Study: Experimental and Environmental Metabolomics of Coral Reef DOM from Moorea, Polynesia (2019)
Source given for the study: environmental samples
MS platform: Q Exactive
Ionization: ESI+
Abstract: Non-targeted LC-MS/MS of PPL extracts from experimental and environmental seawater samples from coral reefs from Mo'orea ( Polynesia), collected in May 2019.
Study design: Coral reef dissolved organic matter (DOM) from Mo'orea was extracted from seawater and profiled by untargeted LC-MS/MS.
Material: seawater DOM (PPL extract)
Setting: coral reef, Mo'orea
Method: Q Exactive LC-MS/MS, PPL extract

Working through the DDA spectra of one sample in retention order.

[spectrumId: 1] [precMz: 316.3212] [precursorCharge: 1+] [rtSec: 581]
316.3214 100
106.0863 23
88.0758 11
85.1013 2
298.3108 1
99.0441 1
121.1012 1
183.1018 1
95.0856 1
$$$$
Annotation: Ion formula C19H42NO2+; adduct and structure open.
Peaks:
316.3214: C19H42NO2+ (precursor)
298.3108: C19H40NO+ (H2O lost)
85.1013: C6H13+

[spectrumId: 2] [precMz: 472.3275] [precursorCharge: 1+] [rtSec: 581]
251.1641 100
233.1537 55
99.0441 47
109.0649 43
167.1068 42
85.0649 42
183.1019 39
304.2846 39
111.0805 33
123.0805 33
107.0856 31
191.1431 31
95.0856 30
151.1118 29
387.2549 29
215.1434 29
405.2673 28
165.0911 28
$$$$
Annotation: Ion formula C25H46NO7+; adduct and structure open.
Peaks:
304.2846: C17H38NO3+ (C8H8O4 lost)
251.1641: C15H23O3+
233.1537: C15H21O2+
215.1434: C15H19O+
191.1431: C13H19O+
183.1019: C10H15O3+
167.1068: C10H15O2+
165.0911: C10H13O2+
151.1118: C10H15O+
111.0805: C7H11O+
109.0649: C7H9O+
107.0856: C8H11+
99.0441: C5H7O2+
95.0856: C7H11+
85.0649: C5H9O+

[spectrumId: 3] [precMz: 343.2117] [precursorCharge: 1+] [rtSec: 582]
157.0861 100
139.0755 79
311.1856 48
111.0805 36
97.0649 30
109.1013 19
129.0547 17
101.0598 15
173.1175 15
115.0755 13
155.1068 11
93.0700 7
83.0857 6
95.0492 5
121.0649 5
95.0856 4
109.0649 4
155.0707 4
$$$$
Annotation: Ion formula C18H31O6+; adduct and structure open.
Peaks:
311.1856: C17H27O5+ (CH4O lost)
173.1175: C9H17O3+ (C9H14O3 lost)
157.0861: C8H13O3+ (C10H18O3 lost)
155.1068: C9H15O2+ (C9H16O4 lost)
155.0707: C8H11O3+ (C10H20O3 lost)
139.0755: C8H11O2+
129.0547: C6H9O3+
121.0649: C8H9O+
115.0755: C6H11O2+
111.0805: C7H11O+
109.1013: C8H13+
109.0649: C7H9O+
101.0598: C5H9O2+
97.0649: C6H9O+
95.0856: C7H11+
95.0492: C6H7O+
93.0700: C7H9+
83.0857: C6H11+

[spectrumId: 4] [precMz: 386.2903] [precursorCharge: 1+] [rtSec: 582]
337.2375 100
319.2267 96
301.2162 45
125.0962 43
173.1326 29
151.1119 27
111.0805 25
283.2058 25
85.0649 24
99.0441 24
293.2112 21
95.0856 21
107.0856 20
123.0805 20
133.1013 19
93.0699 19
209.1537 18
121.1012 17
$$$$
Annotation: Ion C21H40NO5+, likely [M+NH4]+ of C21H36O5; structure open.
Peaks:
337.2375: C20H33O4+ (CH7NO lost)
319.2267: C20H31O3+ (CH9NO2 lost)
301.2162: C20H29O2+ (CH11NO3 lost)
293.2112: C18H29O3+ (C3H11NO2 lost)
283.2058: C20H27O+ (CH13NO4 lost)
209.1537: C13H21O2+ (C8H19NO3 lost)
173.1326: C13H17+
151.1119: C10H15O+
125.0962: C8H13O+
111.0805: C7H11O+
107.0856: C8H11+
99.0441: C5H7O2+
95.0856: C7H11+
93.0699: C7H9+
85.0649: C5H9O+

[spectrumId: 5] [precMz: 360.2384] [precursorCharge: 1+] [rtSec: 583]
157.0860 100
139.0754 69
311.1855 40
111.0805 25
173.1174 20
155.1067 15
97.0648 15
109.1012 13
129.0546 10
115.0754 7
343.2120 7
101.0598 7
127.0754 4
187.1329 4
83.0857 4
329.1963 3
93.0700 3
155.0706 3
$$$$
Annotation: Ion formula C18H34NO6+; adduct and structure open.
Peaks:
343.2120: C18H31O6+ (NH3 lost)
311.1855: C17H27O5+ (CH7NO lost)
173.1174: C9H17O3+ (C9H17NO3 lost)
157.0860: C8H13O3+
155.1067: C9H15O2+
139.0754: C8H11O2+
129.0546: C6H9O3+
127.0754: C7H11O2+
115.0754: C6H11O2+
111.0805: C7H11O+
109.1012: C8H13+
101.0598: C5H9O2+
97.0648: C6H9O+

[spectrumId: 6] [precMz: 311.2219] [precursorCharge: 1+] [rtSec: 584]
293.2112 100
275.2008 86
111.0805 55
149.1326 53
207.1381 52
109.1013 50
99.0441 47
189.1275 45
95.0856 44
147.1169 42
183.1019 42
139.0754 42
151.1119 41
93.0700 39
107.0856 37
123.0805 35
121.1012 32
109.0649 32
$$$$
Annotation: Ion formula C18H31O4+; adduct and structure open.
Peaks:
293.2112: C18H29O3+ (H2O lost)
275.2008: C18H27O2+ (2 H2O lost)
207.1381: C13H19O2+ (C5H12O2 lost)
183.1019: C10H15O3+ (C8H16O lost)
151.1119: C10H15O+ (C8H16O3 lost)
149.1326: C11H17+ (C7H14O4 lost)
147.1169: C11H15+ (C7H16O4 lost)
139.0754: C8H11O2+ (C10H20O2 lost)
111.0805: C7H11O+
109.1013: C8H13+
109.0649: C7H9O+
107.0856: C8H11+
99.0441: C5H7O2+
95.0856: C7H11+
93.0700: C7H9+

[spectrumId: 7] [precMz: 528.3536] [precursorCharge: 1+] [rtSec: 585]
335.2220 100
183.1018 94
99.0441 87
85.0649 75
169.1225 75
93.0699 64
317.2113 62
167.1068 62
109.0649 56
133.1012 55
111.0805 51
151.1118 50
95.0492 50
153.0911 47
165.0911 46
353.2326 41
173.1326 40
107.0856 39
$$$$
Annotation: Ion C28H50NO8+, likely [M+NH4]+ of C28H46O8; structure open.
Peaks:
353.2326: C20H33O5+ (C8H17NO3 lost)
335.2220: C20H31O4+ (C8H19NO4 lost)
183.1018: C10H15O3+
173.1326: C13H17+
169.1225: C10H17O2+
167.1068: C10H15O2+
165.0911: C10H13O2+
153.0911: C9H13O2+
151.1118: C10H15O+
111.0805: C7H11O+
109.0649: C7H9O+
107.0856: C8H11+
99.0441: C5H7O2+
95.0492: C6H7O+
93.0699: C7H9+
85.0649: C5H9O+

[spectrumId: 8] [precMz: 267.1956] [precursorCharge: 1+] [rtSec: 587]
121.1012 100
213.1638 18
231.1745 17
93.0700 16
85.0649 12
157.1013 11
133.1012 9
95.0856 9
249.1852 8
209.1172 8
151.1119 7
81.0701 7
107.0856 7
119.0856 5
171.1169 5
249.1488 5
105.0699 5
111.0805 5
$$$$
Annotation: Ion formula C16H27O3+; adduct and structure open.
Peaks:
249.1852: C16H25O2+ (H2O lost)
231.1745: C16H23O+ (2 H2O lost)
213.1638: C16H21+ (3 H2O lost)
209.1172: C12H17O3+ (C4H10 lost)
171.1169: C13H15+ (C3H12O3 lost)
151.1119: C10H15O+ (C6H12O2 lost)
119.0856: C9H11+ (C7H16O3 lost)
111.0805: C7H11O+ (C9H16O2 lost)
107.0856: C8H11+ (C8H16O3 lost)
105.0699: C8H9+ (C8H18O3 lost)
95.0856: C7H11+ (C9H16O3 lost)
93.0700: C7H9+ (C9H18O3 lost)
85.0649: C5H9O+ (C11H18O2 lost)
81.0701: C6H9+ (C10H18O3 lost)

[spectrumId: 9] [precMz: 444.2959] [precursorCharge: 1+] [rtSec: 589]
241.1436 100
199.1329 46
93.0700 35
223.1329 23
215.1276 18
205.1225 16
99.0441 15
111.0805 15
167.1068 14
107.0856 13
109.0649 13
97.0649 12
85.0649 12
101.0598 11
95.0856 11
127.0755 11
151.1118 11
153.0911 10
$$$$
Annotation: Ion C23H42NO7+, likely [M+NH4]+ of C23H38O7; structure open.
Peaks:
241.1436: C13H21O4+
223.1329: C13H19O3+
215.1276: C11H19O4+
205.1225: C13H17O2+
199.1329: C11H19O3+
167.1068: C10H15O2+
153.0911: C9H13O2+
151.1118: C10H15O+
127.0755: C7H11O2+
111.0805: C7H11O+
109.0649: C7H9O+
107.0856: C8H11+
101.0598: C5H9O2+
99.0441: C5H7O2+
97.0649: C6H9O+
95.0856: C7H11+
93.0700: C7H9+
85.0649: C5H9O+

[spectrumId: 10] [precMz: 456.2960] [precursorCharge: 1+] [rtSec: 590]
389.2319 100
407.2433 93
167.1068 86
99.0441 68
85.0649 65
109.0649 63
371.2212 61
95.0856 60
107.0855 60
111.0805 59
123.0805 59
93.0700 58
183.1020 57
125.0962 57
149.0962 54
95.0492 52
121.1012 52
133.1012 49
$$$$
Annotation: Ion C24H42NO7+, likely [M+NH4]+ of C24H38O7; structure open.
Peaks:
407.2433: C23H35O6+ (CH7NO lost)
389.2319: C23H33O5+ (CH9NO2 lost)
371.2212: C23H31O4+ (CH11NO3 lost)
183.1020: C10H15O3+
167.1068: C10H15O2+
125.0962: C8H13O+
111.0805: C7H11O+
109.0649: C7H9O+
107.0855: C8H11+
99.0441: C5H7O2+
95.0856: C7H11+
95.0492: C6H7O+
93.0700: C7H9+
85.0649: C5H9O+

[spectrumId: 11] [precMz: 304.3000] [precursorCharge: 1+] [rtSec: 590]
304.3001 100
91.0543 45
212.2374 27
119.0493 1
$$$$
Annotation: Ion formula C21H38N+; adduct and structure open. Class: Benzene and substituted derivatives.
Peaks:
304.3001: C21H38N+ (precursor)
212.2374: C14H30N+ (C7H8 lost)
91.0543: C7H7+

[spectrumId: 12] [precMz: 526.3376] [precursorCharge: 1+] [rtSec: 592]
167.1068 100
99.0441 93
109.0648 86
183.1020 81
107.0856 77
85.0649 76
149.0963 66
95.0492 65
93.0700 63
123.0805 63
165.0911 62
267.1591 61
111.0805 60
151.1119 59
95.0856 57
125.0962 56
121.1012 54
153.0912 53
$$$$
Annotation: Ion C28H48NO8+, likely [M+NH4]+ of C28H44O8; structure open.
Peaks:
267.1591: C15H23O4+
183.1020: C10H15O3+
167.1068: C10H15O2+
165.0911: C10H13O2+
153.0912: C9H13O2+
151.1119: C10H15O+
125.0962: C8H13O+
111.0805: C7H11O+
109.0648: C7H9O+
107.0856: C8H11+
99.0441: C5H7O2+
95.0856: C7H11+
95.0492: C6H7O+
93.0700: C7H9+
85.0649: C5H9O+

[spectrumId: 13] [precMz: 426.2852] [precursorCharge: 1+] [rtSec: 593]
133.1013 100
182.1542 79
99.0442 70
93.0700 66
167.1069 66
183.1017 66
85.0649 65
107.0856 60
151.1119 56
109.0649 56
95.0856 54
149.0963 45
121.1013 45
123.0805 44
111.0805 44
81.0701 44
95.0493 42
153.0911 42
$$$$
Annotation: Ion formula C23H40NO6+; adduct and structure open.
Peaks:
183.1017: C10H15O3+
182.1542: C11H20NO+
167.1069: C10H15O2+
153.0911: C9H13O2+
151.1119: C10H15O+
111.0805: C7H11O+
109.0649: C7H9O+
107.0856: C8H11+
99.0442: C5H7O2+
95.0856: C7H11+
95.0493: C6H7O+
93.0700: C7H9+
85.0649: C5H9O+
81.0701: C6H9+

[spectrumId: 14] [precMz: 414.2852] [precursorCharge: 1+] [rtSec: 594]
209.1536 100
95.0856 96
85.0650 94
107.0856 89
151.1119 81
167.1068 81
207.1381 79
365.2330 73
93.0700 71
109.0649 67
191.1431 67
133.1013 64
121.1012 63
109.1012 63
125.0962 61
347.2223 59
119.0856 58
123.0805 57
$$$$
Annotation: Ion formula C22H40NO6+; adduct and structure open.
Peaks:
365.2330: C21H33O5+ (CH7NO lost)
347.2223: C21H31O4+ (CH9NO2 lost)
209.1536: C13H21O2+
207.1381: C13H19O2+
191.1431: C13H19O+
167.1068: C10H15O2+
151.1119: C10H15O+
125.0962: C8H13O+
119.0856: C9H11+
109.1012: C8H13+
109.0649: C7H9O+
107.0856: C8H11+
95.0856: C7H11+
93.0700: C7H9+
85.0650: C5H9O+

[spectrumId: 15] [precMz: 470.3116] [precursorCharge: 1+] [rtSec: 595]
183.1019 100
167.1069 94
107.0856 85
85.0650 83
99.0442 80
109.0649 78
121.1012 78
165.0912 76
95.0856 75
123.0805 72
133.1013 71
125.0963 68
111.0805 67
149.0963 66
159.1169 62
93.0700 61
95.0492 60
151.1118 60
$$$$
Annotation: Ion formula C25H44NO7+; adduct and structure open.
Peaks:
183.1019: C10H15O3+
167.1069: C10H15O2+
165.0912: C10H13O2+
159.1169: C12H15+
151.1118: C10H15O+
125.0963: C8H13O+
111.0805: C7H11O+
109.0649: C7H9O+
107.0856: C8H11+
99.0442: C5H7O2+
95.0856: C7H11+
95.0492: C6H7O+
93.0700: C7H9+
85.0650: C5H9O+

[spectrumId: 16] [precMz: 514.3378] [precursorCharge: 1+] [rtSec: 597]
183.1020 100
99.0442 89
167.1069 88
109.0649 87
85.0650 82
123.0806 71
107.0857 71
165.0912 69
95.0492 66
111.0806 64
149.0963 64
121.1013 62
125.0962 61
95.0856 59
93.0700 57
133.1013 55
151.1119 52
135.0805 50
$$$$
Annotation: Ion C27H48NO8+, likely [M+NH4]+ of C27H44O8; structure open.
Peaks:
183.1020: C10H15O3+
167.1069: C10H15O2+
165.0912: C10H13O2+
151.1119: C10H15O+
125.0962: C8H13O+
111.0806: C7H11O+
109.0649: C7H9O+
107.0857: C8H11+
99.0442: C5H7O2+
95.0856: C7H11+
95.0492: C6H7O+
93.0700: C7H9+
85.0650: C5H9O+

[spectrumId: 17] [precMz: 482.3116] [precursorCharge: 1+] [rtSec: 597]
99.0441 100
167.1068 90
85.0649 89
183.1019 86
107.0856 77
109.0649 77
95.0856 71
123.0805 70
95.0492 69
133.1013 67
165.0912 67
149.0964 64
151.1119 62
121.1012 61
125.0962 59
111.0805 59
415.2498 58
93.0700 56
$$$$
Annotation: Ion C26H44NO7+, likely [M+NH4]+ of C26H40O7; structure open.
Peaks:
183.1019: C10H15O3+
167.1068: C10H15O2+
165.0912: C10H13O2+
151.1119: C10H15O+
125.0962: C8H13O+
111.0805: C7H11O+
109.0649: C7H9O+
107.0856: C8H11+
99.0441: C5H7O2+
95.0856: C7H11+
95.0492: C6H7O+
93.0700: C7H9+
85.0649: C5H9O+

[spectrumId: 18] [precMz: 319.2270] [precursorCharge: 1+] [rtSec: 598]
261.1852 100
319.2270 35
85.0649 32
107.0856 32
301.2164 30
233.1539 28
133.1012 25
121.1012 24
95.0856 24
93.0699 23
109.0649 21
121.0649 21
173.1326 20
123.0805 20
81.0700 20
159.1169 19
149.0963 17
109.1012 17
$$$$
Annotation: Ion formula C20H31O3+; adduct and structure open.
Peaks:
319.2270: C20H31O3+ (precursor)
301.2164: C20H29O2+ (H2O lost)
261.1852: C17H25O2+ (C3H6O lost)
233.1539: C15H21O2+ (C5H10O lost)
173.1326: C13H17+ (C7H14O3 lost)
159.1169: C12H15+ (C8H16O3 lost)
121.0649: C8H9O+ (C12H22O2 lost)
109.1012: C8H13+
109.0649: C7H9O+
107.0856: C8H11+
95.0856: C7H11+
93.0699: C7H9+
85.0649: C5H9O+
81.0700: C6H9+

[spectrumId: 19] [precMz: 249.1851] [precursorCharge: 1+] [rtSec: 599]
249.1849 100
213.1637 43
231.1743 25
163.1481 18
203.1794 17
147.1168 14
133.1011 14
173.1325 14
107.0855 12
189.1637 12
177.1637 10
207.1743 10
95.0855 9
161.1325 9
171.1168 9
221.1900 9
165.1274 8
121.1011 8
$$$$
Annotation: Ion formula C16H25O2+; adduct and structure open.
Peaks:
249.1849: C16H25O2+ (precursor)
231.1743: C16H23O+ (H2O lost)
221.1900: C15H25O+ (CO lost)
213.1637: C16H21+ (2 H2O lost)
207.1743: C14H23O+ (C2H2O lost)
203.1794: C15H23+ (CH2O2 lost)
189.1637: C14H21+ (C2H4O2 lost)
177.1637: C13H21+ (C3H4O2 lost)
173.1325: C13H17+ (C3H8O2 lost)
171.1168: C13H15+ (C3H10O2 lost)
165.1274: C11H17O+ (C5H8O lost)
163.1481: C12H19+ (C4H6O2 lost)
161.1325: C12H17+ (C4H8O2 lost)
147.1168: C11H15+ (C5H10O2 lost)
107.0855: C8H11+ (C8H14O2 lost)
95.0855: C7H11+ (C9H14O2 lost)

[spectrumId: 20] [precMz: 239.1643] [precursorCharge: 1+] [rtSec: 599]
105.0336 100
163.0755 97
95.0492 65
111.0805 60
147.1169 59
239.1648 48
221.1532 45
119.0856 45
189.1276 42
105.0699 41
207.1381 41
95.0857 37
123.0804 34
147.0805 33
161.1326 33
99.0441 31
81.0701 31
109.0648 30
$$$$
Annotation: Ion formula C14H23O3+; adduct and structure open.
Peaks:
239.1648: C14H23O3+ (precursor)
221.1532: C14H21O2+ (H2O lost)
207.1381: C13H19O2+ (CH4O lost)
189.1276: C13H17O+ (CH6O2 lost)
161.1326: C12H17+ (C2H6O3 lost)
147.1169: C11H15+ (C3H8O3 lost)
119.0856: C9H11+ (C5H12O3 lost)
111.0805: C7H11O+ (C7H12O2 lost)
109.0648: C7H9O+ (C7H14O2 lost)
105.0699: C8H9+ (C6H14O3 lost)
105.0336: C7H5O+ (C7H18O2 lost)
99.0441: C5H7O2+ (C9H16O lost)
95.0857: C7H11+ (C7H12O3 lost)
95.0492: C6H7O+ (C8H16O2 lost)
81.0701: C6H9+ (C8H14O3 lost)

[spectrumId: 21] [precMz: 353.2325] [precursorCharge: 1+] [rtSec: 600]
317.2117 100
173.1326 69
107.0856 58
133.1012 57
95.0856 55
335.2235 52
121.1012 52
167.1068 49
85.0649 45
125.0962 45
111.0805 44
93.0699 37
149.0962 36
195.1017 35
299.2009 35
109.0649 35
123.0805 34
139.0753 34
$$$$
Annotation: Ion formula C20H33O5+; adduct and structure open.
Peaks:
317.2117: C20H29O3+ (2 H2O lost)
299.2009: C20H27O2+ (3 H2O lost)
195.1017: C11H15O3+ (C9H18O2 lost)
173.1326: C13H17+ (C7H16O5 lost)
167.1068: C10H15O2+ (C10H18O3 lost)
139.0753: C8H11O2+
125.0962: C8H13O+
111.0805: C7H11O+
109.0649: C7H9O+
107.0856: C8H11+
95.0856: C7H11+
93.0699: C7H9+
85.0649: C5H9O+

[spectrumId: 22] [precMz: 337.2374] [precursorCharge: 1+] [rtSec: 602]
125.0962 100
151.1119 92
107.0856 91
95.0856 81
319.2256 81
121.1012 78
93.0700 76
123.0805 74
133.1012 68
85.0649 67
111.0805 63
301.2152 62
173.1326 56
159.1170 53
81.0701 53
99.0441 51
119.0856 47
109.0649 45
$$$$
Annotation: Ion formula C20H33O4+; adduct and structure open.
Peaks:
173.1326: C13H17+ (C7H16O4 lost)
159.1170: C12H15+ (C8H18O4 lost)
151.1119: C10H15O+ (C10H18O3 lost)
125.0962: C8H13O+
119.0856: C9H11+
111.0805: C7H11O+
109.0649: C7H9O+
107.0856: C8H11+
99.0441: C5H7O2+
95.0856: C7H11+
93.0700: C7H9+
85.0649: C5H9O+
81.0701: C6H9+

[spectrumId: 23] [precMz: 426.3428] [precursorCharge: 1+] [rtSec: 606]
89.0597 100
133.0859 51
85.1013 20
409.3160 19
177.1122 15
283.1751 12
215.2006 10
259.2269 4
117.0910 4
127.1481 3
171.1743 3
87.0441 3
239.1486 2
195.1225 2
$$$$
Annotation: Ion C21H48NO7+, likely [M+NH4]+ of C21H44O7; structure open. Class: Organooxygen compounds.
Chance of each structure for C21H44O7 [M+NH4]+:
CCCCCCCCCOCCOCCOCCOCCOCCOCCO, p=49%
not listed, p=51%
Peaks:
409.3160: C21H45O7+ (NH3 lost)
283.1751: C12H27O7+ (C9H21N lost)
215.2006: C13H27O2+
177.1122: C8H17O4+
89.0597: C4H9O2+
85.1013: C6H13+

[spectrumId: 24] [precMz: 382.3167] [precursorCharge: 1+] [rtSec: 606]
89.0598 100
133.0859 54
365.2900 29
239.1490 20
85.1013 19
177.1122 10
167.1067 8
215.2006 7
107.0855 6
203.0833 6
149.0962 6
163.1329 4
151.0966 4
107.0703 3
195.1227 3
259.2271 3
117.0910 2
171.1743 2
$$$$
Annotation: Ion C19H44NO6+, likely [M+NH4]+ of C19H40O6; structure open. Class: Organooxygen compounds.
Chance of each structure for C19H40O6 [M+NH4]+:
3,6,9,12,15-Pentaoxatetracosan-1-ol, CCCCCCCCCOCCOCCOCCOCCOCCO, p=30%
CC(C)CCCCCCOCCOCCOCCOCCOCCO, p=5%
CCCCCC(C)CCOCCOCCOCCOCCOCCO, p=3%
not listed, p=62%
Peaks:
365.2900: C19H41O6+ (NH3 lost)
239.1490: C10H23O6+ (C9H21N lost)
177.1122: C8H17O4+
167.1067: C10H15O2+
163.1329: C8H19O3+
107.0855: C8H11+
89.0598: C4H9O2+
85.1013: C6H13+

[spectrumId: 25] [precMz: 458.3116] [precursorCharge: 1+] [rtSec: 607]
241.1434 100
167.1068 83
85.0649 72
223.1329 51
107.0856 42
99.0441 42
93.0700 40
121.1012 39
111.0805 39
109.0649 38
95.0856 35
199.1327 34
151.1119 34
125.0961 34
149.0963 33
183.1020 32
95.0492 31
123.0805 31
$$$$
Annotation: Ion C24H44NO7+, likely [M+NH4]+ of C24H40O7; structure open.
Peaks:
241.1434: C13H21O4+
223.1329: C13H19O3+
199.1327: C11H19O3+
183.1020: C10H15O3+
167.1068: C10H15O2+
151.1119: C10H15O+
125.0961: C8H13O+
111.0805: C7H11O+
109.0649: C7H9O+
107.0856: C8H11+
99.0441: C5H7O2+
95.0856: C7H11+
95.0492: C6H7O+
93.0700: C7H9+
85.0649: C5H9O+

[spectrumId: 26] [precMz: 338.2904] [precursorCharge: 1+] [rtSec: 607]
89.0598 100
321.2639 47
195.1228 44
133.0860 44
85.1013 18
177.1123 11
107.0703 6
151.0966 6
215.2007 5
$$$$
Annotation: Ion C17H40NO5+, likely [M+NH4]+ of C17H36O5; structure open. Class: Organooxygen compounds.
Chance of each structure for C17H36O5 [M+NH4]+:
2-[2-[2-(2-nonoxyethoxy)ethoxy]ethoxy]ethanol, CCCCCCCCCOCCOCCOCCOCCO, p=34%
2-[2-[2-[2-(7-methyloctoxy)ethoxy]ethoxy]ethoxy]ethanol, CC(C)CCCCCCOCCOCCOCCOCCO, p=6%
not listed, p=60%
Peaks:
321.2639: C17H37O5+ (NH3 lost)
195.1228: C8H19O5+ (C9H21N lost)
151.0966: C6H15O4+ (C11H25NO lost)
107.0703: C4H11O3+
85.1013: C6H13+

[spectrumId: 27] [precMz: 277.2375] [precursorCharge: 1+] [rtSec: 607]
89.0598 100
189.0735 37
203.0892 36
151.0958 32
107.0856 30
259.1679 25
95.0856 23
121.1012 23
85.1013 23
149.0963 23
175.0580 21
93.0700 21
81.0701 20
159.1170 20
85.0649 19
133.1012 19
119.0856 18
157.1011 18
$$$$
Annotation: Ion C15H33O4+, likely [M+H]+ of C15H32O4; structure open.
Chance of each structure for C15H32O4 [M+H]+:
2-[2-(2-nonoxyethoxy)ethoxy]ethanol, CCCCCCCCCOCCOCCOCCO, p=16%
not listed, p=84%
Peaks:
151.0958: C6H15O4+ (C9H18 lost)
119.0856: C9H11+ (C6H22O4 lost)
107.0856: C8H11+ (C7H22O4 lost)
95.0856: C7H11+ (C8H22O4 lost)
93.0700: C7H9+ (C8H24O4 lost)
85.1013: C6H13+ (C9H20O4 lost)
85.0649: C5H9O+ (C10H24O3 lost)
81.0701: C6H9+ (C9H24O4 lost)

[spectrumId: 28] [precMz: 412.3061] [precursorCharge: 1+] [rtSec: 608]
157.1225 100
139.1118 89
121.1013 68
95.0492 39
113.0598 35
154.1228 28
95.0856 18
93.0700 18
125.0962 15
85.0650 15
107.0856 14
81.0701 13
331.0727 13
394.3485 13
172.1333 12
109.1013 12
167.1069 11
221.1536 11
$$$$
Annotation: Ion formula C23H42NO5+; adduct and structure open.
Peaks:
221.1536: C14H21O2+ (C9H21NO3 lost)
172.1333: C9H18NO2+
167.1069: C10H15O2+
157.1225: C9H17O2+
154.1228: C9H16NO+
139.1118: C9H15O+
125.0962: C8H13O+
113.0598: C6H9O2+
109.1013: C8H13+
107.0856: C8H11+
95.0856: C7H11+
95.0492: C6H7O+
93.0700: C7H9+
85.0650: C5H9O+
81.0701: C6H9+

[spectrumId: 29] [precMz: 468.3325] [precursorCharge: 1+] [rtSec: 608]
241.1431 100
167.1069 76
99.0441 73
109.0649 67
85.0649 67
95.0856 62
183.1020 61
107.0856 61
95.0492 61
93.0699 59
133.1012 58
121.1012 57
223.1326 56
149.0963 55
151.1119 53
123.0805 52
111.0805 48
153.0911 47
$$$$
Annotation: Ion formula probably C26H46NO6+.
Peaks:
241.1431: C13H21O4+
223.1326: C13H19O3+
183.1020: C10H15O3+
167.1069: C10H15O2+
153.0911: C9H13O2+
151.1119: C10H15O+
111.0805: C7H11O+
109.0649: C7H9O+
107.0856: C8H11+
99.0441: C5H7O2+
95.0856: C7H11+
95.0492: C6H7O+
93.0699: C7H9+
85.0649: C5H9O+
